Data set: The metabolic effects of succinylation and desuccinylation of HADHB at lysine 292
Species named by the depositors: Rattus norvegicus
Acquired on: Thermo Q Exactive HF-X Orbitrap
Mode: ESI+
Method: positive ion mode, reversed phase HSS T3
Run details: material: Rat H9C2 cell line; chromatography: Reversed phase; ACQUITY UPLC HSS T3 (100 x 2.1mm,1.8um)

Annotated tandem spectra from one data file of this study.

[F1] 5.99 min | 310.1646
HIGH | 71.049 [C4H7O+] 135.081 [C9H11O+] 145.064 [C10H9O+] 163.075 [C10H11O2+] 205.121
MID | 57.070 [C4H9+] 67.055 [C5H7+] 69.070 [C5H9+] 81.070 [C6H9+] 83.086 [C6H11+] 91.054 [C7H7+] 93.070 [C7H9+] 95.086 [C7H11+] 107.086 [C8H11+] 109.102 [C8H13+] 119.087 [C9H11+] 121.028 [C7H5O2+] 121.101 [C9H13+] 123.080 [C8H11O+] 133.101 [C10H13+] 136.062 205.087 [C12H13O3+]
What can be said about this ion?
C16H24NO5+; most likely C16H20O5 as [M+NH4]+. No structure assigned.

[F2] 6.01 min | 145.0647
HIGH | 145.064 [C10H9O+ (precursor)]
LOW | 87.045 91.055 [C7H7+ (C3H2O lost)] 99.044 105.070 115.054 [C9H7+ (CH2O lost)] 117.070 [C9H9+ (CO lost)] 121.967 130.078
Annotation?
Composition C10H9O+; not identified further.

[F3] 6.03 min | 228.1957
HIGH | 67.055 [C5H7+] 81.070 [C6H9+] 83.086 [C6H11+] 95.086 [C7H11+] 109.102 [C8H13+]
MID | 55.055 [C4H7+] 69.070 [C5H9+] 85.065 [C5H9O+] 93.070 [C7H9+] 97.065 [C6H9O+] 97.102 [C7H13+] 107.086 [C8H11+] 111.081 [C7H11O+] 119.086 [C9H11+] 123.117 [C9H15+] 133.101 [C10H13+ (C3H13NO2 lost)] 147.117 [C11H15+ (C2H11NO2 lost)] 151.148 [C11H19+ (C2H7NO2 lost)] 158.106 175.148 [C13H19+ (2 H2O + NH3 lost)] 193.160 [C13H21O+ (H2O + NH3 lost)] 210.137
Annotation?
Composition C13H26NO2+; not identified further. Likely class: Fatty Acyls.
